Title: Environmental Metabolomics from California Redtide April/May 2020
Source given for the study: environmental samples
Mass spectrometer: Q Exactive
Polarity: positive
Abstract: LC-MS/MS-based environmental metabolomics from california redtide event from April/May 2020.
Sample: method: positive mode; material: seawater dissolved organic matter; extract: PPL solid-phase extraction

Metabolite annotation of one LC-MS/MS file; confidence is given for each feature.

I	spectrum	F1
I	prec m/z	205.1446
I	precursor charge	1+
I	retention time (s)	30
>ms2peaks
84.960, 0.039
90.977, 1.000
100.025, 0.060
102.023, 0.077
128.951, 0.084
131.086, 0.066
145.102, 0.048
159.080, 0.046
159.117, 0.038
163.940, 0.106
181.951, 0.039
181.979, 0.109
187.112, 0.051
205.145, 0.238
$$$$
Not annotated.

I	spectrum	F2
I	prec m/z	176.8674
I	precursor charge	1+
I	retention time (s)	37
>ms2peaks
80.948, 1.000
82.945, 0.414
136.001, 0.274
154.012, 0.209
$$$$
Unknown.

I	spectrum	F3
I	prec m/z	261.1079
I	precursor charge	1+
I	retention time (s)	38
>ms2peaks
80.948, 0.029
82.945, 0.057
126.055, 0.016 C6H8NO2+
153.066, 0.038 C7H9N2O2+
154.073, 0.013 C7H10N2O2+•
167.081, 0.032 C8H11N2O2+ (C2H6O4 lost)
198.063, 0.011
202.095, 0.123
213.087, 0.044 C9H13N2O4+ (CH4O2 lost)
214.904, 0.014
215.103, 0.013 C9H15N2O4+ (CH2O2 lost)
225.087, 0.016 C10H13N2O4+ (2 H2O lost)
246.084, 0.106 C9H14N2O6+•
261.108, 1.000 C10H17N2O6+ precursor
$$$$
Ion C10H17N2O6+, likely [M+H]+ of C10H16N2O6; structure open. Likely class: Carboxylic acids and derivatives.
Structure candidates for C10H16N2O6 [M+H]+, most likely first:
- COC1=C(N)CC(O)(CO)C(O)C1=NCC(=O)O (in silico) 0.09
- COC1=C(N)C(O)C(O)(CO)CC1=NCC(=O)O (in silico) 0.04
- none of these 0.87

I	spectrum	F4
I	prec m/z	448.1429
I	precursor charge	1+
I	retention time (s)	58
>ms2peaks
84.045, 0.037 C4H6NO+
84.081, 0.073 C5H10N+
86.097, 0.108 C5H12N+
110.071, 0.027
129.102, 0.119
226.068, 0.200 C8H13NNaO5+
230.114, 0.032
244.079, 0.912 C8H15NNaO6+
448.142, 1.000 C16H27NNaO12+ precursor
$$$$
Ion C16H27NNaO12+, likely [M+Na]+ of C16H27NO12; structure open.

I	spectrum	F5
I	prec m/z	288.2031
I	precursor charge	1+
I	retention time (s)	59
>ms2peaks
84.045, 0.037 C4H6NO+
84.081, 0.170 C5H10N+
86.097, 0.219 C5H12N+
112.087, 0.078 C5H10N3+
116.071, 0.120 C5H10NO2+
129.102, 0.087 C6H13N2O+
157.108, 0.043 C6H13N4O+
158.093, 0.058 C6H12N3O2+
171.149, 0.078
175.119, 0.387 C6H15N4O2+
228.171, 0.064 C11H22N3O2+ (CH4N2O lost)
229.155, 0.085 C11H21N2O3+ (CH5N3 lost)
271.176, 0.205
288.203, 1.000 C12H26N5O3+ precursor
$$$$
Tentative: isoleucylarginine (C12H25N5O3, [M+H]+), CCC(C)C(N)C(=O)NC(CCCN=C(N)N)C(=O)O, or a close isomer. Class: Organic acids and derivatives > Carboxylic acids and derivatives.

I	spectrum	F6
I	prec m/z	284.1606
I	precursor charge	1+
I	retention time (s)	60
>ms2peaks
84.081, 0.059 C5H10N+
86.097, 0.042 C5H12N+
110.072, 0.034
116.071, 0.389 C5H10NO2+
120.081, 0.033
129.102, 0.037
136.076, 0.038
141.102, 1.000 C7H13N2O+
169.097, 0.737 C8H13N2O2+
187.108, 0.102 C8H15N2O3+ (C5H7NO lost)
213.123, 0.423 C10H17N2O3+ (C3H5NO lost)
$$$$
Ion C13H22N3O4+, likely [M+H]+ of C13H21N3O4; structure open.
Structure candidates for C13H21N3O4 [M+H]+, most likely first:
- Ala-Pro-Pro, CC(N)C(=O)N1CCCC1C(=O)N1CCCC1C(=O)O 0.34
- Pro-Ala-Pro, CC(NC(=O)C1CCCN1)C(=O)N1CCCC1C(=O)O 0.06
- none of these 0.60

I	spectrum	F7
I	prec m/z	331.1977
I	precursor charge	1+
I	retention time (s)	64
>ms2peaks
84.045, 0.132 C4H6NO+
84.081, 0.474 C5H10N+
86.097, 0.430 C5H12N+
129.102, 1.000 C6H13N2O+
130.050, 0.372 C5H8NO3+
143.082, 0.096 C6H11N2O2+
143.118, 0.203 C7H15N2O+
147.076, 0.505 C5H11N2O3+
157.134, 0.255 C8H17N2O+
161.092, 0.137 C6H13N2O3+
171.113, 0.140 C8H15N2O2+
185.128, 0.086 C9H17N2O2+
189.123, 0.095 C8H17N2O3+
200.139, 0.122 C9H18N3O2+
$$$$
Ion C14H27N4O5+, likely [M+H]+ of C14H26N4O5; structure open.

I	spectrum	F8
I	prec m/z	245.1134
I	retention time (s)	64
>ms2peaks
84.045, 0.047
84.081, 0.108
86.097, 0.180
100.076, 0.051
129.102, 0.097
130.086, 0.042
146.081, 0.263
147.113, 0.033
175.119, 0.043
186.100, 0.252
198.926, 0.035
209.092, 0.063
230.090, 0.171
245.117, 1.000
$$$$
Unassigned.

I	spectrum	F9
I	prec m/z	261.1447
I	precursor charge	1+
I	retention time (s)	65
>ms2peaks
84.045, 0.043 C4H6NO+
84.081, 0.079 C5H10N+
86.097, 1.000 C5H12N+
111.044, 0.073
120.081, 0.059
125.071, 0.041
129.102, 0.037 C6H13N2O+
130.050, 0.063 C5H8NO3+
148.060, 0.290 C5H10NO4+
167.082, 0.047
172.043, 0.036
202.095, 0.106
214.904, 0.037
246.084, 0.066
$$$$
[M+H]+ of C11H20N2O5. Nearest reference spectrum Leu-Glu, CC(C)CC(N)C(=O)NC(CCC(=O)O)C(=O)O; the fit is partial, so an isomer is as likely. Could also be Isoleucylglutamate (CCC(C)C(N)C(=O)NC(CCC(=O)O)C(=O)O). Class: Organic acids and derivatives > Carboxylic acids and derivatives.

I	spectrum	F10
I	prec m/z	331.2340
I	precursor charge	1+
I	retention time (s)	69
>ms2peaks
84.045, 0.075 C4H6NO+
84.081, 0.311 C5H10N+
86.097, 0.303 C5H12N+
129.102, 1.000 C6H13N2O+
130.050, 0.130 C5H8NO3+
143.082, 0.055 C6H11N2O2+
143.118, 0.077 C7H15N2O+
147.076, 0.191 C5H11N2O3+
157.134, 0.137 C8H17N2O+
185.128, 0.053 C9H17N2O2+
189.123, 0.058 C8H17N2O3+
200.139, 0.152 C9H18N3O2+
242.150, 0.057 C11H20N3O3+ (C4H11NO lost)
331.232, 0.172 C15H31N4O4+ precursor
$$$$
Ion C15H31N4O4+, likely [M+H]+ of C15H30N4O4; structure open.

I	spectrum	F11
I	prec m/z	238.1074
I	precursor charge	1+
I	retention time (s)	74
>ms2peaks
84.045, 0.031
84.081, 0.066 C5H10N+
86.097, 0.135 C5H12N+
120.081, 0.037 C8H10N+
129.102, 0.085
136.075, 0.030
160.076, 0.038 C10H10NO+ (C2H6O3 lost)
164.071, 0.208 C9H10NO2+ (C3H6O2 lost)
171.065, 0.032
178.086, 0.866 C10H12NO2+ (C2H4O2 lost)
214.904, 0.033
220.096, 0.101
238.107, 1.000 C12H16NO4+ precursor
$$$$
Ion C12H16NO4+, likely [M+H]+ of C12H15NO4; structure open.

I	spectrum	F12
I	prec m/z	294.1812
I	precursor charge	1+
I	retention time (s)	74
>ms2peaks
84.045, 0.046
84.081, 1.000 C5H10N+
86.097, 0.103
101.108, 0.037 C5H13N2+
120.081, 0.273 C8H10N+
129.102, 0.333 C6H13N2O+
130.050, 0.116
130.087, 0.061 C6H12NO2+
147.076, 0.171
147.113, 0.102 C6H15N2O2+
277.120, 0.037
277.155, 0.097 C15H21N2O3+ (NH3 lost)
$$$$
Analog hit: a known compound | NCCCCC(NC(=O)Cc1ccccc1)C(=O)O | [M+H]+ | delta +29.0265 | +CH3N. Ion C15H24N3O3+, neutral C15H23N3O3. The formula is firmer than the structure.

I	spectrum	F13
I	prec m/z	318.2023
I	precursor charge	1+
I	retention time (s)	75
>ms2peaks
84.045, 0.055 C4H6NO+
86.097, 1.000 C5H12N+
102.055, 0.053 C4H8NO2+
118.086, 0.053 C5H12NO2+
143.118, 0.201 C7H15N2O+
148.060, 0.136 C5H10NO4+
157.134, 0.180 C8H17N2O+
171.149, 0.211 C9H19N2O+
185.129, 0.066 C9H17N2O2+
185.165, 0.477 C10H21N2O+
199.144, 0.072 C10H19N2O2+
201.123, 0.071 C9H17N2O3+
205.082, 0.063 C7H13N2O5+
213.160, 0.153 C11H21N2O2+
$$$$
Ion C14H28N3O5+, likely [M+H]+ of C14H27N3O5; structure open.

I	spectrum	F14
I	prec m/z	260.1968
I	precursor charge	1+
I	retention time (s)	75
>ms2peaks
83.061, 0.092 C4H7N2+
84.045, 0.161 C4H6NO+
84.081, 0.379 C5H10N+
86.097, 1.000 C5H12N+
115.087, 0.089 C5H11N2O+
129.102, 0.306 C6H13N2O+
130.086, 0.187 C6H12NO2+
143.118, 0.437 C7H15N2O+
147.113, 0.288 C6H15N2O2+
157.134, 0.420 C8H17N2O+
197.128, 0.216 C10H17N2O2+ (C2H9NO lost)
242.150, 0.325
243.134, 0.108
260.197, 0.167 C12H26N3O3+ precursor
$$$$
Ion C12H26N3O3+, likely [M+H]+ of C12H25N3O3; structure open. Likely class: Carboxylic acids and derivatives.
Structure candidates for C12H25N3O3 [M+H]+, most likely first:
- leucyllysine, CC(C)CC(N)C(=O)NC(CCCCN)C(=O)O 0.13
- isoleucyl-lysine, CCC(C)C(N)C(=O)NC(CCCCN)C(=O)O 0.04
- none of these 0.83

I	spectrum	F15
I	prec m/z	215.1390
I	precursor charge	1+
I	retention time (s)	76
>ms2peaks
84.081, 0.038 C5H10N+
86.097, 0.098 C5H12N+
116.071, 1.000 C5H10NO2+ (C5H9NO lost)
123.081, 0.032
129.102, 0.040 C6H13N2O+ (C4H6O2 lost)
215.139, 0.124 C10H19N2O3+ precursor
$$$$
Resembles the [M+H]+ spectrum of Leucylproline (CC(C)CC(N)C(=O)N1CCCC1C(=O)O, m/z 229.1547); the precursor differs by -CH2. So [M+H]+ of C10H18N2O3. The link is tentative.

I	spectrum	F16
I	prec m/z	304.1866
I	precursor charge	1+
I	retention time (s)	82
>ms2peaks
86.097, 1.000 C5H12N+
101.071, 0.077 C4H9N2O+
120.066, 0.082 C4H10NO3+
127.087, 0.056 C6H11N2O+
142.122, 0.046 C8H16NO+
143.118, 0.264 C7H15N2O+
157.134, 0.558 C8H17N2O+
173.092, 0.113 C7H13N2O3+
185.129, 0.176 C9H17N2O2+
187.144, 0.529 C9H19N2O2+
191.103, 0.078 C7H15N2O4+
201.123, 0.081 C9H17N2O3+
215.139, 0.183 C10H19N2O3+ (C3H7NO2 lost)
286.176, 0.086 C13H24N3O4+ (H2O lost)
$$$$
Ion C13H26N3O5+, likely [M+H]+ of C13H25N3O5; structure open. Likely class: Polypeptides.
Structure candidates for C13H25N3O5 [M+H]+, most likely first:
- Leu-Ala-Thr, CC(C)CC(N)C(=O)NC(C)C(=O)NC(C(=O)O)C(C)O 0.11
- none of these 0.89

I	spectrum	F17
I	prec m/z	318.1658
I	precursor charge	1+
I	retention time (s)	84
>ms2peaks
84.045, 0.072 C4H6NO+
86.097, 1.000 C5H12N+
102.055, 0.071 C4H8NO2+
143.118, 0.357 C7H15N2O+
148.060, 0.187 C5H10NO4+
157.134, 0.294 C8H17N2O+
171.113, 0.062 C8H15N2O2+
171.149, 0.065 C9H19N2O+
179.118, 0.060 C10H15N2O+
185.129, 0.070 C9H17N2O2+
185.165, 0.461 C10H21N2O+
197.129, 0.086 C10H17N2O2+
201.124, 0.124 C9H17N2O3+
213.160, 0.156 C11H21N2O2+
$$$$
Ion C13H24N3O6+, likely [M+H]+ of C13H23N3O6; structure open. Likely class: Polypeptides.

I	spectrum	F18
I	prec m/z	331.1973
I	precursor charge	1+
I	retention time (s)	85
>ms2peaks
84.045, 0.153 C4H6NO+
84.081, 0.292 C5H10N+
86.097, 1.000 C5H12N+
90.055, 0.123 C3H8NO2+
115.087, 0.126 C5H11N2O+
120.081, 0.127 C8H10N+
129.102, 0.578 C6H13N2O+
143.082, 0.159 C6H11N2O2+
147.076, 0.137 C5H11N2O3+
157.134, 0.295 C8H17N2O+
185.129, 0.161 C9H17N2O2+
196.144, 0.168 C10H18N3O+
197.128, 0.213 C10H17N2O2+
242.150, 0.147 C11H20N3O3+ (C3H7NO2 lost)
$$$$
Ion C14H27N4O5+, likely [M+H]+ of C14H26N4O5; structure open.

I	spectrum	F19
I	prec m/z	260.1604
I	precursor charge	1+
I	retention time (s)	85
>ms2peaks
83.061, 0.326 C4H7N2+
84.045, 0.321 C4H6NO+
84.081, 0.106 C5H10N+
86.097, 0.982 C5H12N+
129.066, 0.104 C5H9N2O2+
129.102, 0.093 C6H13N2O+
132.102, 0.311 C6H14NO2+
143.118, 0.406 C7H15N2O+
157.134, 0.350 C8H17N2O+
185.128, 0.094 C9H17N2O2+ (C2H5NO2 lost)
196.145, 0.191 C10H18N3O+ (CH2O2 + H2O lost)
197.128, 0.529 C10H17N2O2+ (CH5NO2 lost)
242.150, 1.000 C11H20N3O3+ (H2O lost)
243.134, 0.418 C11H19N2O4+ (NH3 lost)
$$$$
Ion C11H22N3O4+, likely [M+H]+ of C11H21N3O4; structure open. Likely class: Carboxylic acids and derivatives.
Structure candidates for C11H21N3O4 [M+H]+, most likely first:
- Gln-Ile, CCC(C)C(NC(=O)C(N)CCC(N)=O)C(=O)O 0.10
- Gln-Leu, CC(C)CC(NC(=O)C(N)CCC(N)=O)C(=O)O 0.06
- none of these 0.84

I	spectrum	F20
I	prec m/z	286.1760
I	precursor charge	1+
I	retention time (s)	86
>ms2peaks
84.081, 0.118 C5H10N+
86.097, 0.199 C5H12N+
116.071, 1.000 C5H10NO2+
129.102, 0.093 C6H13N2O+
140.082, 0.110 C6H10N3O+
141.102, 0.283 C7H13N2O+
143.118, 0.348 C7H15N2O+
169.097, 0.195 C8H13N2O2+
171.113, 0.117 C8H15N2O2+
173.092, 0.174 C7H13N2O3+
183.150, 0.070 C10H19N2O+
187.108, 0.083 C8H15N2O3+ (C5H9NO lost)
215.139, 0.614 C10H19N2O3+ (C3H5NO lost)
286.175, 0.172 C13H24N3O4+ precursor
$$$$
Ion C13H24N3O4+, likely [M+H]+ of C13H23N3O4; structure open.
Structure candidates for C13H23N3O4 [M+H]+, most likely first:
- CC(C)CC(N)C(=O)NCC(=O)N1CCCC1C(=O)O 0.21
- Ile-Gly-Pro, CCC(C)C(N)C(=O)NCC(=O)N1CCCC1C(=O)O 0.05
- none of these 0.74

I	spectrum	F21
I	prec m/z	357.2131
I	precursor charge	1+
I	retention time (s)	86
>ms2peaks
84.081, 0.347 C5H10N+
86.097, 0.264 C5H12N+
129.102, 0.747 C6H13N2O+
141.102, 0.575 C7H13N2O+
147.076, 0.285 C5H11N2O3+
169.097, 0.670 C8H13N2O2+
169.134, 1.000 C9H17N2O+
187.108, 0.462 C8H15N2O3+
197.129, 0.561 C10H17N2O2+
244.129, 0.352 C10H18N3O4+
245.113, 0.389 C10H17N2O5+
268.165, 0.266 C13H22N3O3+ (C3H7NO2 lost)
286.176, 0.209 C13H24N3O4+ (C3H5NO lost)
357.213, 0.317 C16H29N4O5+ precursor
$$$$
Ion C16H29N4O5+, likely [M+H]+ of C16H28N4O5; structure open.

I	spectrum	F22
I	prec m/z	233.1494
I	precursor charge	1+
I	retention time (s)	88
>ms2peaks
84.045, 0.102 C4H6NO+
86.097, 0.830 C5H12N+
101.071, 0.152 C4H9N2O+
120.081, 0.170 C8H10N+
127.032, 0.261
129.103, 0.093 C6H13N2O+
132.102, 1.000 C6H14NO2+
155.027, 0.105
158.060, 0.104
185.038, 0.306
187.087, 0.866
187.144, 0.792 C9H19N2O2+ (CH2O2 lost)
215.139, 0.286 C10H19N2O3+ (H2O lost)
233.151, 0.525 C10H21N2O4+ precursor
$$$$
Ion C10H21N2O4+, likely [M+H]+ of C10H20N2O4; structure open. Likely class: Carboxylic acids and derivatives.
Structure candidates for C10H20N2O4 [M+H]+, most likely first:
- Threonylleucine, CC(C)CC(NC(=O)C(N)C(C)O)C(=O)O 0.06
- Thr-Ile, CCC(C)C(NC(=O)C(N)C(C)O)C(=O)O 0.04
- none of these 0.90

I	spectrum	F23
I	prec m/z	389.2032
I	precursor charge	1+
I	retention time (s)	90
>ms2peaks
84.045, 0.234 C4H6NO+
84.081, 0.132 C5H10N+
86.097, 1.000 C5H12N+
102.055, 0.154 C4H8NO2+
129.102, 0.222 C6H13N2O+
130.050, 0.155 C5H8NO3+
148.060, 0.336 C5H10NO4+
157.134, 0.218 C8H17N2O+
185.128, 0.126 C9H17N2O2+
196.144, 0.245 C10H18N3O+
197.129, 0.220 C10H17N2O2+
215.140, 0.122 C10H19N2O3+
276.167, 0.240
371.193, 0.145 C16H27N4O6+ (H2O lost)
$$$$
Ion C16H29N4O7+, likely [M+H]+ of C16H28N4O7; structure open. Likely class: Polypeptides.

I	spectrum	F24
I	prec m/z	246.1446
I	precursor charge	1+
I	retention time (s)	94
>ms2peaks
86.097, 0.469 C5H12N+
87.056, 0.441 C3H7N2O+
110.024, 0.234 C5H4NO2+
113.108, 0.105 C6H13N2+
132.102, 0.215 C6H14NO2+
141.102, 0.668 C7H13N2O+
143.118, 0.188 C7H15N2O+
166.086, 1.000 C9H12NO2+ (CH8N2O2 lost)
183.113, 0.129 C9H15N2O2+ (CH5NO2 lost)
187.108, 0.604 C8H15N2O3+ (C2H5NO lost)
200.140, 0.286 C9H18N3O2+ (CH2O2 lost)
212.092, 0.932
229.119, 0.402 C10H17N2O4+ (NH3 lost)
246.149, 0.295
$$$$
Ion C10H20N3O4+, likely [M+H]+ of C10H19N3O4; structure open. Likely class: Carboxylic acids and derivatives.
Structure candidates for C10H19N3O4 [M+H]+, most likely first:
- Asparaginyl-Isoleucine, CCC(C)C(NC(=O)C(N)CC(N)=O)C(=O)O 0.18
- Asn-Leu, CC(C)CC(NC(=O)C(N)CC(N)=O)C(=O)O 0.04
- none of these 0.78

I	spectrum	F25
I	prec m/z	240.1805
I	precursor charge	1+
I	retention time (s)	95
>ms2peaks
84.081, 0.074
89.060, 0.548 C4H9O2+
103.039, 0.064 C4H7O3+
107.070, 0.045 C4H11O3+
120.081, 0.070
129.103, 0.060
133.086, 0.306
151.096, 0.070 C6H15O4+ (C4H11NO lost)
173.081, 0.047
177.113, 0.070 C8H17O4+ (C2H9NO lost)
195.123, 1.000 C8H19O5+ (C2H7N lost)
208.058, 0.036
222.075, 0.103
222.113, 0.039
$$$$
Ion C10H26NO5+, likely [M+NH4]+ of C10H22O5; structure open. Likely class: Organooxygen compounds.
Structure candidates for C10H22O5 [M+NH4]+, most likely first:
- 3,6,9,12-Tetraoxatetradecan-1-ol, CCOCCOCCOCCOCCO 0.43
- none of these 0.57

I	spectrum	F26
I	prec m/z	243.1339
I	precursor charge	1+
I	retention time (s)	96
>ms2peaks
84.045, 0.564 C4H6NO+
84.081, 0.156 C5H10N+
86.097, 1.000 C5H12N+
100.113, 0.217 C6H14N+
116.071, 0.056 C5H10NO2+
127.050, 0.116
129.066, 0.132 C5H9N2O2+
129.103, 0.131
132.102, 0.469 C6H14NO2+
175.119, 0.078
197.129, 0.532 C10H17N2O2+ (CH2O2 lost)
201.123, 0.052
225.062, 0.099
243.134, 0.262 C11H19N2O4+ precursor
$$$$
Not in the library, but it fragments like Pyroglutamylvaline (CC(C)C(NC(=O)C1CCC(=O)N1)C(=O)O) offset by +14.0157 = +CH2. So [M+H]+ of C11H18N2O4. Treat the relationship as a lead only.

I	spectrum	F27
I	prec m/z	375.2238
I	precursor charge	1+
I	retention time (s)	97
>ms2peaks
86.097, 1.000 C5H12N+
129.102, 0.137 C6H13N2O+
143.118, 0.397 C7H15N2O+
145.097, 0.318 C6H13N2O2+
157.134, 0.146 C8H17N2O+
169.097, 0.240 C8H13N2O2+
171.113, 0.154 C8H15N2O2+
173.092, 0.388 C7H13N2O3+
187.108, 0.254 C8H15N2O3+
189.124, 0.267 C8H17N2O3+
200.139, 0.222 C9H18N3O2+
240.134, 0.259 C11H18N3O3+
243.134, 0.276 C11H19N2O4+
287.124, 0.371 C12H19N2O6+ (C4H12N2 lost)
$$$$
Ion C16H31N4O6+, likely [M+H]+ of C16H30N4O6; structure open. Likely class: Polypeptides.

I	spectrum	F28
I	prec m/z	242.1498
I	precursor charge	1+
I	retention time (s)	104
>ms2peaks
83.061, 0.861 C4H7N2+
84.081, 0.049 C5H10N+
86.097, 0.146 C5H12N+
110.071, 0.043 C5H8N3+
129.066, 0.057 C5H9N2O2+
129.102, 0.166 C6H13N2O+
175.119, 0.033
182.118, 0.045 C10H16NO2+ (CH4N2O lost)
196.096, 0.029
196.145, 0.276 C10H18N3O+ (CH2O2 lost)
224.091, 0.054
224.129, 0.044
224.164, 0.028
242.150, 1.000 C11H20N3O3+ precursor
$$$$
Ion formula C11H20N3O3+; adduct and structure open. Likely class: Carboxylic acids and derivatives.

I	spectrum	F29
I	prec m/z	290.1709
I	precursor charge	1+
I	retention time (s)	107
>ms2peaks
84.081, 0.044 C5H10N+
86.097, 0.827 C5H12N+
87.056, 0.095 C3H7N2O+
128.107, 0.042 C7H14NO+
131.082, 0.127 C5H11N2O2+
132.102, 0.051 C6H14NO2+
143.118, 0.170 C7H15N2O+
159.077, 0.089 C6H11N2O3+
173.129, 1.000 C8H17N2O2+
177.087, 0.173 C6H13N2O4+
187.144, 0.056 C9H19N2O2+
201.123, 0.253 C9H17N2O3+ (C3H7NO2 lost)
272.161, 0.062 C12H22N3O4+ (H2O lost)
290.175, 0.130
$$$$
Ion C12H24N3O5+, likely [M+H]+ of C12H23N3O5; structure open. Likely class: Carboxylic acids and derivatives.
Structure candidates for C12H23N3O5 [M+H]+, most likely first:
- Leu-Ser-Ala, CC(C)CC(N)C(=O)NC(CO)C(=O)NC(C)C(=O)O 0.08
- Ser-Leu-Ala, CC(C)CC(NC(=O)C(N)CO)C(=O)NC(C)C(=O)O 0.07
- Gly-Leu-Thr, CC(C)CC(NC(=O)CN)C(=O)NC(C(=O)O)C(C)O 0.06
- none of these 0.79

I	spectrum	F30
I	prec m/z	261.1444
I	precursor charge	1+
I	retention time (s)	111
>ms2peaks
84.045, 0.625 C4H6NO+
86.097, 0.885 C5H12N+
87.100, 0.071
102.055, 0.142 C4H8NO2+
129.066, 0.111 C5H9N2O2+
132.102, 0.830 C6H14NO2+
141.066, 0.078 C6H9N2O2+
144.122, 0.070
197.129, 1.000 C10H17N2O2+ (CH2O2 + H2O lost)
198.132, 0.078
225.123, 0.086 C11H17N2O3+ (2 H2O lost)
243.133, 0.744
243.154, 0.145
244.137, 0.097
$$$$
Ion C11H21N2O5+, likely [M+H]+ of C11H20N2O5; structure open. Likely class: Carboxylic acids and derivatives.
Structure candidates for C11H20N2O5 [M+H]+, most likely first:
- glutamylisoleucine, CCC(C)C(NC(=O)C(N)CCC(=O)O)C(=O)O 0.43
- Glu-Leu, CC(C)CC(NC(=O)C(N)CCC(=O)O)C(=O)O 0.03
- gamma-Glu-Ile, CCC(C)C(NC(=O)CCC(N)C(=O)O)C(=O)O 0.03
- none of these 0.51
